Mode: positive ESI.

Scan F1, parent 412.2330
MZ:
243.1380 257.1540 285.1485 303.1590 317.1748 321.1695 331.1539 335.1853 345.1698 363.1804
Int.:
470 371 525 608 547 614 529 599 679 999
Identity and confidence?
Fragments: 363.1804 C20H27O6+, 345.1698 C20H25O5+. Ion C21H34NO7+, likely [M+NH4]+ of C21H30O7; structure open. Estimated probability 0.97. Retention 9.7 min.

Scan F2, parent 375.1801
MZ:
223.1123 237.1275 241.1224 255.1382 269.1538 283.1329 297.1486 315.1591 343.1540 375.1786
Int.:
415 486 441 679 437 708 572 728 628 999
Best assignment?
No annotation. Retention 9.7 min.

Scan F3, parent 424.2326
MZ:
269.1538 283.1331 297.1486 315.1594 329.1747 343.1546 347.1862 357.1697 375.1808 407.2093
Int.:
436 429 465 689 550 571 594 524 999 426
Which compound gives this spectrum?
Ion C22H34NO7+, likely [M+NH4]+ of C22H30O7; structure open. Estimated probability 0.95. Retention 9.8 min.

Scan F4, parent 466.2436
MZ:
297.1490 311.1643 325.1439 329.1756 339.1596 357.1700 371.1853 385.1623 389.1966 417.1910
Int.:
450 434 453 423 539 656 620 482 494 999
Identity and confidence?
Ion C24H36NO8+, likely [M+NH4]+ of C24H32O8; structure open. Estimated probability 0.95. Retention 9.8 min.

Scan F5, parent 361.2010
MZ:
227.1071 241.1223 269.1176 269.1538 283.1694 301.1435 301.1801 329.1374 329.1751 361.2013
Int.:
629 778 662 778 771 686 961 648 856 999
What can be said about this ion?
Ion formula C21H29O5+; adduct and structure open. Estimated probability 0.99. Retention 9.8 min.

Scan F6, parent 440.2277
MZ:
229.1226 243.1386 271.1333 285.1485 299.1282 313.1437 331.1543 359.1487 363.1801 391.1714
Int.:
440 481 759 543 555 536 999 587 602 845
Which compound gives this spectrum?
Fragment formulas: 363.1801 C20H27O6+, 331.1543 C19H23O5+, 313.1437 C19H21O4+. Ion C22H34NO8+, likely [M+NH4]+ of C22H30O8; structure open. Estimated probability 0.97. Retention 9.9 min.

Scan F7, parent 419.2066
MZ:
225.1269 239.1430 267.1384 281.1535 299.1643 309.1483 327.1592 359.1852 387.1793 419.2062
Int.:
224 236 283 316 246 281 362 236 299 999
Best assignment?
Ion formula C23H31O7+; adduct and structure open. Estimated probability 1.00. Retention 9.9 min.

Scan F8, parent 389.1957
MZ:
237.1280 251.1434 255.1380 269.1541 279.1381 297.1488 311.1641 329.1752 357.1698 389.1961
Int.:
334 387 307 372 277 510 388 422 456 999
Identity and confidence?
Ion formula C22H29O6+; adduct and structure open. Estimated probability 1.00. Retention 9.9 min.

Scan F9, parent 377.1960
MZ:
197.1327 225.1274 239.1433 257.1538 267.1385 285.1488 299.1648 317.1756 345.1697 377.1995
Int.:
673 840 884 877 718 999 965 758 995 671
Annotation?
Unassigned. Retention 9.9 min.

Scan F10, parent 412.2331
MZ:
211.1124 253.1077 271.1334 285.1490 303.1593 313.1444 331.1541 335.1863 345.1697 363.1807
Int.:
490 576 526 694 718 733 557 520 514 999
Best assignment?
Ion C21H34NO7+, likely [M+NH4]+ of C21H30O7; structure open. Estimated probability 0.96. Retention 9.9 min.

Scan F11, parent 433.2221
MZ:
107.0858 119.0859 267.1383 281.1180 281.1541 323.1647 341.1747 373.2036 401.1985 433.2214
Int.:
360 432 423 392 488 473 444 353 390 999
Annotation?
Ion formula C24H33O7+; adduct and structure open. Estimated probability 1.00. Retention 9.9 min.

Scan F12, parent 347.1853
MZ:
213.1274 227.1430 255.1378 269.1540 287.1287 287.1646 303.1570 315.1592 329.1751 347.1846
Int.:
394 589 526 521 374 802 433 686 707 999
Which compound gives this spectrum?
Ion formula C20H27O5+; adduct and structure open. Estimated probability 0.99. Retention 10.0 min.

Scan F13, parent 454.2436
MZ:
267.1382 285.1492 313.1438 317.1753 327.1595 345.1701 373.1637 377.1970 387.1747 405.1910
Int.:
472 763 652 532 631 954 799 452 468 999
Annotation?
Main product ions: 405.1910 C22H29O7+, 345.1701 C20H25O5+. Ion C23H36NO8+, likely [M+NH4]+ of C23H32O8; structure open. Estimated probability 0.96. Retention 10.0 min.

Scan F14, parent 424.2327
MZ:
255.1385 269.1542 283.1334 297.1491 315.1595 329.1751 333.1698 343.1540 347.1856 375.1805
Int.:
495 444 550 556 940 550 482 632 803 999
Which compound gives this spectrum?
Ion C22H34NO7+, likely [M+NH4]+ of C22H30O7; structure open. Estimated probability 0.98. Retention 10.0 min.

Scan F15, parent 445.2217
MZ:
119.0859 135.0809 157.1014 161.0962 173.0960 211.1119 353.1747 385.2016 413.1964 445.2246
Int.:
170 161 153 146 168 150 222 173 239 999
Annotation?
Fragment formulas: 413.1964 C24H29O6+, 353.1747 C22H25O4+. Ion formula C25H33O7+; adduct and structure open. Estimated probability 0.99. Retention 10.1 min.

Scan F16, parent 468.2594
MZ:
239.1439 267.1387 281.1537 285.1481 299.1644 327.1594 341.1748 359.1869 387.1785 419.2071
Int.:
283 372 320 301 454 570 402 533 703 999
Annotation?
Assigned ions: 419.2071 C23H31O7+, 359.1869 C21H27O5+, 341.1748 C21H25O4+, 239.1439 C17H19O+. Ion C24H38NO8+, likely [M+NH4]+ of C24H34O8; structure open. Estimated probability 0.98. Retention 10.1 min.

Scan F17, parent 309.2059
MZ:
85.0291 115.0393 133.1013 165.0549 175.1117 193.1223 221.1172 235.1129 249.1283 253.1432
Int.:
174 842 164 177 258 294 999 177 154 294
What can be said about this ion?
Ion formula C18H29O4+; adduct and structure open. Estimated probability 1.00. Retention 10.2 min.

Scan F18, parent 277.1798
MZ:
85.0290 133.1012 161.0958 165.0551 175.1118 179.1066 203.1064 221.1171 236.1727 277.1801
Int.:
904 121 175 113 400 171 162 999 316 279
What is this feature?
Assigned ions: 221.1171 C13H17O3+, 175.1118 C12H15O+, 161.0958 C11H13O+, 85.0290 C4H5O2+. Ion formula C17H25O3+; adduct and structure open. Estimated probability 1.00. Retention 10.3 min.

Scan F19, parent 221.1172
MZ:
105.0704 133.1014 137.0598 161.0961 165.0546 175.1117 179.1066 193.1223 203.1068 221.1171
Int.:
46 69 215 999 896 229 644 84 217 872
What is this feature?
Ion formula C13H17O3+; adduct and structure open. Estimated probability 1.00. Retention 10.4 min.

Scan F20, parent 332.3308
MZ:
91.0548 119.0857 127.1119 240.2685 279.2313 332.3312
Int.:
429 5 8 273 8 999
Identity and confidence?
[M]+ of C23H42N: Benzyl-dimethyl-tetradecylammonium, CCCCCCCCCCCCCC[N+](C)(C)Cc1ccccc1, or an isomer much like it. Class: Benzene and substituted derivatives. Estimated probability 0.99. Retention 10.4 min.
Possible structures for C23H42N [M]+ (probability): Benzyl-dimethyl-tetradecylammonium, CCCCCCCCCCCCCC[N+](C)(C)Cc1ccccc1: 0.99; none of these: 0.01

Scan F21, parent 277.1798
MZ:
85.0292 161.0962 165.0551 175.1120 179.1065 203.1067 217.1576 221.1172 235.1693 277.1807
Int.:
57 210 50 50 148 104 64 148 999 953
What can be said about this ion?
Assigned ions: 235.1693 C15H23O2+, 221.1172 C13H17O3+, 203.1067 C13H15O2+, 179.1065 C11H15O2+, 161.0962 C11H13O+, 85.0292 C4H5O2+. Ion formula C17H25O3+; adduct and structure open. Estimated probability 1.00. Retention 10.5 min.

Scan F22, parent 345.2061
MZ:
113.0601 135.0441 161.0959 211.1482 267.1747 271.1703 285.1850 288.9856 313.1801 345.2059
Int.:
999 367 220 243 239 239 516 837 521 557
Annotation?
Ion formula C21H29O4+; adduct and structure open. Estimated probability 1.00. Retention 10.5 min.

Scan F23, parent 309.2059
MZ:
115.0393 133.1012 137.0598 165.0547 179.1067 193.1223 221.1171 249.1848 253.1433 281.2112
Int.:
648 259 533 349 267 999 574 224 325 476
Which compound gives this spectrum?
Ion formula C18H29O4+; adduct and structure open. Estimated probability 1.00. Retention 10.5 min.

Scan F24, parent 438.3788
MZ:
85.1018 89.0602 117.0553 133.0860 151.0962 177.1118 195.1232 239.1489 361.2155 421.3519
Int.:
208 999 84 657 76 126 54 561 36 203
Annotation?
Ion C23H52NO6+, likely [M+NH4]+ of C23H48O6; structure open. Estimated probability 0.97. Retention 10.9 min.
Possible structures for C23H48O6 [M+NH4]+ (probability): 2-[2-[2-[2-(2-tridecoxyethoxy)ethoxy]ethoxy]ethoxy]ethanol, CCCCCCCCCCCCCOCCOCCOCCOCCOCCO: 0.30; none of these: 0.70

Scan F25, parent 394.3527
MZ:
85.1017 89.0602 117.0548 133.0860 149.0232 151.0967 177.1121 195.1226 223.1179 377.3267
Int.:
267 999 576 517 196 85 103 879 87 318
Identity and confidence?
Fragment formulas: 377.3267 C21H45O5+, 195.1226 C8H19O5+, 117.0548 C5H9O3+. Ion C21H48NO5+, likely [M+NH4]+ of C21H44O5; structure open. Estimated probability 0.96. Retention 10.9 min.
Possible structures for C21H44O5 [M+NH4]+ (probability): 2-[2-[2-(2-tridecoxyethoxy)ethoxy]ethoxy]ethanol, CCCCCCCCCCCCCOCCOCCOCCOCCO: 0.39; 2-[2-[2-[2-(11-methyldodecoxy)ethoxy]ethoxy]ethoxy]ethanol, CC(C)CCCCCCCCCCOCCOCCOCCOCCO: 0.11; CCCCCCCCCC(C)CCOCCOCCOCCOCCO (in silico): 0.03; none of these: 0.47

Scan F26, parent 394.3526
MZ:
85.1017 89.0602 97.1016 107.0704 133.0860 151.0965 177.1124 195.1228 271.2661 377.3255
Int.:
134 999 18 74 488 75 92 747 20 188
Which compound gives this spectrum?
Ion C21H48NO5+, likely [M+NH4]+ of C21H44O5; structure open. Class: Organooxygen compounds. Estimated probability 0.97. Retention 11.0 min.
Possible structures for C21H44O5 [M+NH4]+ (probability): 2-[2-[2-(2-tridecoxyethoxy)ethoxy]ethoxy]ethanol, CCCCCCCCCCCCCOCCOCCOCCOCCO: 0.13; 2-[2-[2-(2-tridecan-7-yloxyethoxy)ethoxy]ethoxy]ethanol, CCCCCCC(CCCCCC)OCCOCCOCCOCCO: 0.06; CCCCCCCCCCCC(C)OCCOCCOCCOCCO (in silico): 0.04; none of these: 0.77

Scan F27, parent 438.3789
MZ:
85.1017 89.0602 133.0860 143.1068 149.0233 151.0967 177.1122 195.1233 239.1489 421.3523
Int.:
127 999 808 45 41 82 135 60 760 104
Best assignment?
Ion C23H52NO6+, likely [M+NH4]+ of C23H48O6; structure open. Estimated probability 0.97. Retention 11.0 min.
Possible structures for C23H48O6 [M+NH4]+ (probability): 2-[2-[2-[2-(2-tridecoxyethoxy)ethoxy]ethoxy]ethoxy]ethanol, CCCCCCCCCCCCCOCCOCCOCCOCCOCCO: 0.30; none of these: 0.70

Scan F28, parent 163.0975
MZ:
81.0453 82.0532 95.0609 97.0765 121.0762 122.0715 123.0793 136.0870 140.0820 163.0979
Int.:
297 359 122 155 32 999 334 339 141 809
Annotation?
Ion formula C8H11N4+; adduct and structure open. Estimated probability 1.00. Retention 11.0 min.

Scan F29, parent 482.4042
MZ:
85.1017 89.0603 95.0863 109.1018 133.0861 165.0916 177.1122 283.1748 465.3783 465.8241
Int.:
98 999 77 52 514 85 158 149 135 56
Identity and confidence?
Fragment formulas: 165.0916 C10H13O2+, 109.1018 C8H13+, 95.0863 C7H11+, 85.1017 C6H13+. Ion C25H56NO7+, likely [M+NH4]+ of C25H52O7; structure open. Class: Organooxygen compounds. Estimated probability 0.90. Retention 11.1 min.
Possible structures for C25H52O7 [M+NH4]+ (probability): CCCCCCCCCCCCCOCCOCCOCCOCCOCCOCCO: 0.28; CCCCCCCCCCCC(C)OCCOCCOCCOCCOCCOCCO (in silico): 0.06; none of these: 0.66

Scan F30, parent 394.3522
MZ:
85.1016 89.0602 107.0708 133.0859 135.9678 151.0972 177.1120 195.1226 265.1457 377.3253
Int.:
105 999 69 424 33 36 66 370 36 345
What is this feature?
Ion C21H48NO5+, likely [M+NH4]+ of C21H44O5; structure open. Estimated probability 0.95. Retention 11.1 min.
Possible structures for C21H44O5 [M+NH4]+ (probability): 2-[2-[2-(2-tridecoxyethoxy)ethoxy]ethoxy]ethanol, CCCCCCCCCCCCCOCCOCCOCCOCCO: 0.13; 2-[2-[2-(2-tridecan-7-yloxyethoxy)ethoxy]ethoxy]ethanol, CCCCCCC(CCCCCC)OCCOCCOCCOCCO: 0.06; CCCCCCCCCCCC(C)OCCOCCOCCOCCO (in silico): 0.04; none of these: 0.77

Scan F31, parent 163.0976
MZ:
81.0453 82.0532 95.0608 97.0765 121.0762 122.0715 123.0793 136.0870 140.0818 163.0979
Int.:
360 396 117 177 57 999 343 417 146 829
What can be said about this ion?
Fragments: 136.0870 C7H10N3+, 122.0715 C6H8N3+, 81.0453 C4H5N2+. Ion formula C8H11N4+; adduct and structure open. Estimated probability 1.00. Retention 11.1 min.

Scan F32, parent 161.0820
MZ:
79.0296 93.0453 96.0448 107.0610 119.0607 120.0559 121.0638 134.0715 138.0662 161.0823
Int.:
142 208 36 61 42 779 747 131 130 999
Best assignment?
Ion formula C8H9N4+; adduct and structure open. Estimated probability 1.00. Retention 11.2 min.

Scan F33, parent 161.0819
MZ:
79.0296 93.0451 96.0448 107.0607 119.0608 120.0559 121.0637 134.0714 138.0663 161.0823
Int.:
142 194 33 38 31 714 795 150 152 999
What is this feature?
Ion formula C8H9N4+; adduct and structure open. Estimated probability 1.00. Retention 11.3 min.

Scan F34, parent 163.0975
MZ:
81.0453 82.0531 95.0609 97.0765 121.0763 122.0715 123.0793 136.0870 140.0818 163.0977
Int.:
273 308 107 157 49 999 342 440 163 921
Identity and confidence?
Ion formula C8H11N4+; adduct and structure open. Estimated probability 1.00. Retention 11.3 min.

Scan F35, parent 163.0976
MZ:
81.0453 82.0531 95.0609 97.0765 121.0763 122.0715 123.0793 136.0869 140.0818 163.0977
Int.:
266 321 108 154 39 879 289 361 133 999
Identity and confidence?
Ion formula C8H11N4+; adduct and structure open. Estimated probability 1.00. Retention 11.4 min.

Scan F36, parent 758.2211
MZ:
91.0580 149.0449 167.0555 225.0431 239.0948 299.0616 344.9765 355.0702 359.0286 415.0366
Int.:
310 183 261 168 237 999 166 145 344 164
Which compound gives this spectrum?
No confident match or formula. Retention 11.6 min.

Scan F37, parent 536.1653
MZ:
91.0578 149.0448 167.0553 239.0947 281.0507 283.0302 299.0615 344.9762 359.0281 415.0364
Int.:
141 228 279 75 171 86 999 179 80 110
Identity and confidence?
No confident match or formula. Retention 11.6 min.

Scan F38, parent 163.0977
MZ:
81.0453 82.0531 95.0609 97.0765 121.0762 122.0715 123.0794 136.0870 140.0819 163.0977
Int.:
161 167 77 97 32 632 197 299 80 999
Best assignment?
Ion formula C8H11N4+; adduct and structure open. Estimated probability 1.00. Retention 11.6 min.

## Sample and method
Source given for the study: environmental samples
Instrument: Q Exactive
Sample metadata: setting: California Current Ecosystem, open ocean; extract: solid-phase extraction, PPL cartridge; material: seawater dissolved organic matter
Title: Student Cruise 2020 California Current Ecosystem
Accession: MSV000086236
